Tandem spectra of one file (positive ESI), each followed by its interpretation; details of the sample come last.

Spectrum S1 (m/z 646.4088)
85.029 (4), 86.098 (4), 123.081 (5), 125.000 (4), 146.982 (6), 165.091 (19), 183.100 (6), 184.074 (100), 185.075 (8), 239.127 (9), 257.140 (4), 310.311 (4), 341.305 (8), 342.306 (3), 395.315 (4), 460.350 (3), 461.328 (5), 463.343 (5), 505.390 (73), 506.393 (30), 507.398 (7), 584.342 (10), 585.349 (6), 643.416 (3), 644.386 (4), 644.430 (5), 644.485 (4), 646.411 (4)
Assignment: The ion is C33H61NO9P+. Likely class: Glycerophospholipids. Elutes at 8.4 min.
Peak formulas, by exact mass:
- 123.081 = C8H11O+
- 165.091 = C10H13O2+
- 239.127 = C13H19O4+
- 310.311 = C20H40NO+
- 341.305 = C21H41O3+
- 395.315 = C24H43O4+
- 461.328 = C28H45O5+ (C5H16NO4P lost)
- 463.343 = C28H47O5+ (C5H14NO4P lost)
- 505.390 = C31H53O5+ (C2H8NO4P lost)
- 646.411 = precursor

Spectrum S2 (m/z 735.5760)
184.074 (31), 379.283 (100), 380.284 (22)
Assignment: No confident match or formula. Elutes at 8.5 min.

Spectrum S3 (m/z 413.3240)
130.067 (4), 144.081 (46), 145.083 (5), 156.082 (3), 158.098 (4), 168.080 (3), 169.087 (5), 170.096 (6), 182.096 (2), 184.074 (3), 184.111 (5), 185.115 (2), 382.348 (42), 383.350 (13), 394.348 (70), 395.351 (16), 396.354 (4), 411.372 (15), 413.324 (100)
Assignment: No confident match or formula. Elutes at 8.5 min.

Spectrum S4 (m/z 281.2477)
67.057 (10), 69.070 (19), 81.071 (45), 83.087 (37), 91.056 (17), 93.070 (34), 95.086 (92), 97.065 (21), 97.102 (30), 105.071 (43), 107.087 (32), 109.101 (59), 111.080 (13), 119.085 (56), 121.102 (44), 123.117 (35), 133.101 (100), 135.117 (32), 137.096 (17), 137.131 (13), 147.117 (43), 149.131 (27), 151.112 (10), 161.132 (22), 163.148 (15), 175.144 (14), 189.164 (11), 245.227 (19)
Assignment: The ion is C18H33O2+. Likely class: Fatty Acyls. Elutes at 8.6 min.
Peak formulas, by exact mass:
- 69.070 = C5H9+
- 93.070 = C7H9+ (C11H24O2 lost)
- 95.086 = C7H11+ (C11H22O2 lost)
- 97.065 = C6H9O+ (C12H24O lost)
- 97.102 = C7H13+ (C11H20O2 lost)
- 107.087 = C8H11+ (C10H22O2 lost)
- 109.101 = C8H13+ (C10H20O2 lost)
- 111.080 = C7H11O+ (C11H22O lost)
- 119.085 = C9H11+ (C9H22O2 lost)
- 121.102 = C9H13+ (C9H20O2 lost)
- 123.117 = C9H15+ (C9H18O2 lost)
- 133.101 = C10H13+ (C8H20O2 lost)
- 135.117 = C10H15+ (C8H18O2 lost)
- 137.096 = C9H13O+ (C9H20O lost)
- 147.117 = C11H15+ (C7H18O2 lost)
- 151.112 = C10H15O+ (C8H18O lost)
- 163.148 = C12H19+ (C6H14O2 lost)
- 245.227 = C18H29+ (2 H2O lost)

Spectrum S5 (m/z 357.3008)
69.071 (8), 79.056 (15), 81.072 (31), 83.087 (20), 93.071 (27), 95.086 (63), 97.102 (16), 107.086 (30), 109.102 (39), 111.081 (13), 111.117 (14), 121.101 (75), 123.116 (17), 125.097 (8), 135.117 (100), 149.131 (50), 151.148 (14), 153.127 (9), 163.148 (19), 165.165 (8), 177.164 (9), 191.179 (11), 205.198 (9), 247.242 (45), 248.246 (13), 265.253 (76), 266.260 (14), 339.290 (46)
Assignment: Lipid MG 18:1 (C21H40O4, [M+H]+), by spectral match. Compound class: monoacylglycerol. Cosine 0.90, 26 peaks. Elutes at 8.6 min.
Peak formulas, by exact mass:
- 93.071 = C7H9+
- 95.086 = C7H11+
- 97.102 = C7H13+
- 107.086 = C8H11+
- 109.102 = C8H13+
- 111.081 = C7H11O+
- 111.117 = C8H15+
- 121.101 = C9H13+
- 123.116 = C9H15+
- 125.097 = C8H13O+
- 135.117 = C10H15+
- 151.148 = C11H19+
- 153.127 = C10H17O+
- 163.148 = C12H19+ (C9H22O4 lost)
- 165.165 = C12H21+ (C9H20O4 lost)
- 177.164 = C13H21+ (C8H20O4 lost)
- 247.242 = C18H31+ (C3H10O4 lost)
- 265.253 = C18H33O+ (C3H8O3 lost)
- 339.290 = C21H39O3+ (H2O lost)

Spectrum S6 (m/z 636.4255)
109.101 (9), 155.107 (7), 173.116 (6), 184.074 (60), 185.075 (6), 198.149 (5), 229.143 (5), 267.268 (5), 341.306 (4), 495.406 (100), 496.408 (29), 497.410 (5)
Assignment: The ion is C32H63NO9P+. Likely class: Glycerophospholipids. Elutes at 8.6 min.
Peak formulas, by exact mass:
- 109.101 = C8H13+
- 155.107 = C9H15O2+
- 198.149 = C11H20NO2+
- 229.143 = C12H21O4+
- 267.268 = C18H35O+
- 341.306 = C21H41O3+
- 495.406 = C30H55O5+ (C2H8NO4P lost)

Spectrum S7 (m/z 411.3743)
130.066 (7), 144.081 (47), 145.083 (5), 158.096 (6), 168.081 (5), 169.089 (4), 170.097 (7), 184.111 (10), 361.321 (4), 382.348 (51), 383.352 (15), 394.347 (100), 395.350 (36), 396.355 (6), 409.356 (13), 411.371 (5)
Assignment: Ion C28H47N2+, likely [M+H]+ of C28H46N2; structure open. Likely class: Indoles and derivatives. Elutes at 8.6 min.
Candidates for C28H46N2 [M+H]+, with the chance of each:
- 1-heptadecyl-2,3,4,9-tetrahydro-1H-pyrido[3,4-b]indole, CCCCCCCCCCCCCCCCCC1NCCc2c1[nH]c1ccccc21 (45%)
- CCCCCCCCCCCCCCCCC1(C)NCCc2c1[nH]c1ccccc21 (in silico) (3%)
- not listed (52%)
Peak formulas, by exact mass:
- 130.066 = C9H8N+
- 144.081 = C10H10N+
- 168.081 = C12H10N+
- 170.097 = C12H12N+
- 382.348 = C27H44N+ (CH3N lost)
- 394.347 = C28H44N+ (NH3 lost)
- 411.371 = precursor

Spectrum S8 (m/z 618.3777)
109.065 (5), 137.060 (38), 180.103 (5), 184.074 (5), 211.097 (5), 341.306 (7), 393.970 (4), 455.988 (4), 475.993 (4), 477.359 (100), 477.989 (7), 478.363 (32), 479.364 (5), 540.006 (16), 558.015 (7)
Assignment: The ion is C31H57NO9P+. Likely class: Glycerophospholipids. Elutes at 8.7 min.
Peak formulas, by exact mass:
- 109.065 = C7H9O+
- 137.060 = C8H9O2+
- 180.103 = C10H14NO2+
- 211.097 = C11H15O4+
- 341.306 = C21H41O3+
- 477.359 = C29H49O5+ (C2H8NO4P lost)

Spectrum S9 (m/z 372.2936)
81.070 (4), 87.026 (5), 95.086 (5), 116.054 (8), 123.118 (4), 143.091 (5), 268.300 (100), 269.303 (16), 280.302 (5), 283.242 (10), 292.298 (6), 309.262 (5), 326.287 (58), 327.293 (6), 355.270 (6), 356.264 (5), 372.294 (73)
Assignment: Ion C21H42NO2S+, likely [M+H]+ of C21H41NO2S; structure open. Likely class: Carboxylic acids and derivatives. Elutes at 8.7 min.
Candidates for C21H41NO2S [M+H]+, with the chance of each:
- CCCCCCCCCCCCCCCCCC1NC(C(=O)O)CS1 (in silico) (22%)
- not listed (78%)
Peak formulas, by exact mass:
- 81.070 = C6H9+
- 87.026 = C4H7S+
- 95.086 = C7H11+
- 116.054 = C5H10NS+
- 123.118 = C9H15+
- 268.300 = C18H38N+ (C3H4O2S lost)
- 280.302 = C19H38N+ (C2H4O2S lost)
- 309.262 = C20H37S+ (CH5NO2 lost)
- 326.287 = C20H40NS+ (CH2O2 lost)
- 356.264 = C20H38NO2S+ (CH4 lost)
- 372.294 = precursor

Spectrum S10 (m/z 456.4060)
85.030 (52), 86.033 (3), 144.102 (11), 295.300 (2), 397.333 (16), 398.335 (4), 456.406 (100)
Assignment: [M+H]+ of CAR 20:0, C27H53NO4 (rule-based lipid annotation). Elutes at 8.7 min.
Peak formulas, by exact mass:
- 144.102 = C7H14NO2+
- 295.300 = C20H39O+ (C7H15NO3 lost)
- 397.333 = C24H45O4+ (C3H9N lost)
- 456.406 = precursor

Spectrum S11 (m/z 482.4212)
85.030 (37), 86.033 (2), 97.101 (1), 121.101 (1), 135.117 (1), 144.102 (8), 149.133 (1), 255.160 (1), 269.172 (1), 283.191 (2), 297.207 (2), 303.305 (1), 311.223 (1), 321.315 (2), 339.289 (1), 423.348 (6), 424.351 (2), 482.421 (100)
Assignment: Lipid: CAR 22:1 (C29H55NO4, [M+H]+). Elutes at 8.8 min.
Peak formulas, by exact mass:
- 85.030 = C4H5O2+
- 144.102 = C7H14NO2+
- 283.191 = C16H27O4+ (C13H29N lost)
- 297.207 = C17H29O4+ (C12H27N lost)
- 321.315 = C22H41O+ (C7H15NO3 lost)
- 423.348 = C26H47O4+ (C3H9N lost)
- 482.421 = precursor

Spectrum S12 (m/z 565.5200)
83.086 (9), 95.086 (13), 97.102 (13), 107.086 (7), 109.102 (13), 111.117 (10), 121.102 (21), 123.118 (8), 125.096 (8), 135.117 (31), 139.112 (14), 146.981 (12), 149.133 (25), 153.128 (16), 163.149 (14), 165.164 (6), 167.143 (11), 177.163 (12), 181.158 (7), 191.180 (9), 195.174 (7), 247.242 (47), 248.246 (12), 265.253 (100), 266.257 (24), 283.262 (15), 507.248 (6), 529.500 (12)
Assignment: The ion is C36H69O4+. Likely class: Fatty Acyls. Elutes at 9.0 min.
Peak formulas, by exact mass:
- 83.086 = C6H11+
- 95.086 = C7H11+
- 97.102 = C7H13+
- 107.086 = C8H11+
- 109.102 = C8H13+
- 111.117 = C8H15+
- 121.102 = C9H13+
- 123.118 = C9H15+
- 125.096 = C8H13O+
- 135.117 = C10H15+
- 139.112 = C9H15O+
- 149.133 = C11H17+
- 153.128 = C10H17O+
- 163.149 = C12H19+
- 165.164 = C12H21+
- 167.143 = C11H19O+
- 181.158 = C12H21O+
- 191.180 = C14H23+
- 195.174 = C13H23O+
- 247.242 = C18H31+
- 265.253 = C18H33O+
- 529.500 = C36H65O2+ (2 H2O lost)

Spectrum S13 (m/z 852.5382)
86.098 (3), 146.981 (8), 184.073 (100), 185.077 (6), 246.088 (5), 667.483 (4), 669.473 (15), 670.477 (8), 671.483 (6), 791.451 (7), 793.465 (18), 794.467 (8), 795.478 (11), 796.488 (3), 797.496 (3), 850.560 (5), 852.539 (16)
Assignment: Unknown. Elutes at 9.1 min.

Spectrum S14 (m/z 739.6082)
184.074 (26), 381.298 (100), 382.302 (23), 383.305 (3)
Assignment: The ion is C42H84NaO8+. Elutes at 9.1 min.
Peak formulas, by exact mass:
- 381.298 = C21H42NaO4+

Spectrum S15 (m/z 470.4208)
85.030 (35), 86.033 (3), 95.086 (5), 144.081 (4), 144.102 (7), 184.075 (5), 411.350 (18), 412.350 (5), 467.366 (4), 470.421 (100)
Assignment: acylcarnitine; CAR 21:0; C28H55NO4; [M+H]+. Branching and the place of the chain on the backbone are not determined. Elutes at 9.1 min.
Peak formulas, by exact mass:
- 95.086 = C7H11+
- 144.081 = C10H10N+
- 144.102 = C7H14NO2+
- 411.350 = C25H47O4+ (C3H9N lost)
- 470.421 = precursor

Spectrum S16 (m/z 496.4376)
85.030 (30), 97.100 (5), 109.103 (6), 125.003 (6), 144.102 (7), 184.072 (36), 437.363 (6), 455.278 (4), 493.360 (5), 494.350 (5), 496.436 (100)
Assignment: Lipid: CAR 23:1 (C30H57NO4, [M+H]+). Elutes at 9.2 min.
Peak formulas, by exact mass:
- 144.102 = C7H14NO2+
- 437.363 = C27H49O4+ (C3H9N lost)
- 496.436 = precursor

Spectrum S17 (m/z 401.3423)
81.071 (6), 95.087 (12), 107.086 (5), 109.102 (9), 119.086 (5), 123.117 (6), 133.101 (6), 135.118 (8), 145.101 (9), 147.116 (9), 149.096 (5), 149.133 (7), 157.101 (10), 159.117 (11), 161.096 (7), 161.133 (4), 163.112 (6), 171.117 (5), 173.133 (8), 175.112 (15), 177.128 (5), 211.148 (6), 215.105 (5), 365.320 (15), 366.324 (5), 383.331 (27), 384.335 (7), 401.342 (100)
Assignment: Ion C27H45O2+, likely [M+H]+ of C27H44O2; structure open. Likely class: Steroids and steroid derivatives. Elutes at 9.4 min.
Candidates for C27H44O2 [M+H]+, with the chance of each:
- 7-Oxocholesterol, CC(C)CCCC(C)C1CCC2C3C(=O)C=C4CC(O)CCC4(C)C3CCC12C (7%)
- CC(C)CCCC(C)C1CCC2C3C(C=O)=C4CC(O)CCC4(C)C3CCC12C (3%)
- not listed (90%)
Peak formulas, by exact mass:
- 95.087 = C7H11+
- 107.086 = C8H11+
- 109.102 = C8H13+
- 119.086 = C9H11+
- 123.117 = C9H15+
- 133.101 = C10H13+
- 135.118 = C10H15+
- 145.101 = C11H13+
- 149.096 = C10H13O+
- 149.133 = C11H17+
- 157.101 = C12H13+
- 159.117 = C12H15+
- 161.096 = C11H13O+
- 161.133 = C12H17+
- 163.112 = C11H15O+
- 171.117 = C13H15+
- 173.133 = C13H17+
- 175.112 = C12H15O+
- 177.128 = C12H17O+
- 211.148 = C16H19+ (C11H26O2 lost)
- 365.320 = C27H41+ (2 H2O lost)
- 383.331 = C27H43O+ (H2O lost)
- 401.342 = precursor

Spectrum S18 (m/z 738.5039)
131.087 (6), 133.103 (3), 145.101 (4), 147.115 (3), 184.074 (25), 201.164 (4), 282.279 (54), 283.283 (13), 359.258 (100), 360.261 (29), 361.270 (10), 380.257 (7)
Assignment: The ion is C41H73NO8P+. Likely class: Glycerophospholipids. Elutes at 9.4 min.
Peak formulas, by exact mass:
- 131.087 = C10H11+
- 282.279 = C18H36NO+
- 359.258 = C23H35O3+
- 380.257 = C18H39NO5P+

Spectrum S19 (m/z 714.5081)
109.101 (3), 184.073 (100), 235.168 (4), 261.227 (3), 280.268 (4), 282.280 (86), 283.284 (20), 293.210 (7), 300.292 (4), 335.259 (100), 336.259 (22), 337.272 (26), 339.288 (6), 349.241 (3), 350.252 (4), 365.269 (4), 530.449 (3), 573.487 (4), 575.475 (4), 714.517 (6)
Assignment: The ion is C39H73NO8P+. Likely class: Glycerophospholipids. Elutes at 9.6 min.
Peak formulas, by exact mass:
- 282.280 = C18H36NO+
- 293.210 = C18H29O3+
- 335.259 = C21H35O3+
- 365.269 = C22H37O4+
- 573.487 = C37H65O4+ (C2H8NO4P lost)

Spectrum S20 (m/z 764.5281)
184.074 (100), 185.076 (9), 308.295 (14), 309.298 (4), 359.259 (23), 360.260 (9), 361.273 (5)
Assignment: Level 4: C43H75NO8P+. Elutes at 9.6 min.
Peak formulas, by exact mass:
- 308.295 = C20H38NO+
- 359.259 = C23H35O3+
- 361.273 = C23H37O3+

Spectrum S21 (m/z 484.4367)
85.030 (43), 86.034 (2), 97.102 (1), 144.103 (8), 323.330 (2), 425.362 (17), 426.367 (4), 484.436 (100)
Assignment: [M+H]+ of CAR 22:0, C29H57NO4 (rule-based lipid annotation). The spectrum gives chain length, not branching or attachment site. Elutes at 9.6 min.
Peak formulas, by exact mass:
- 144.103 = C7H14NO2+
- 425.362 = C26H49O4+ (C3H9N lost)
- 484.436 = precursor

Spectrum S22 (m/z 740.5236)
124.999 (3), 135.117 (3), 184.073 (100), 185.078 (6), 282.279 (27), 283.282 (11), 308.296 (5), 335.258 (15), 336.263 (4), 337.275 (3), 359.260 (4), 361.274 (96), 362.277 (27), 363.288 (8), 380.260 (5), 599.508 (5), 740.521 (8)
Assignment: The ion is C41H75NO8P+. Likely class: Glycerophospholipids. Elutes at 9.7 min.
Peak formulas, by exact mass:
- 282.279 = C18H36NO+
- 308.296 = C20H38NO+
- 335.258 = C21H35O3+
- 361.274 = C23H37O3+
- 380.260 = C25H34NO2+
- 740.521 = precursor

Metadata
Source given for the study: food metagenome
Instrument: maXis
Sample metadata: extract: ethanol; material: beef; method: C18 reversed-phase UHPLC, maXis Impact, positive mode
Data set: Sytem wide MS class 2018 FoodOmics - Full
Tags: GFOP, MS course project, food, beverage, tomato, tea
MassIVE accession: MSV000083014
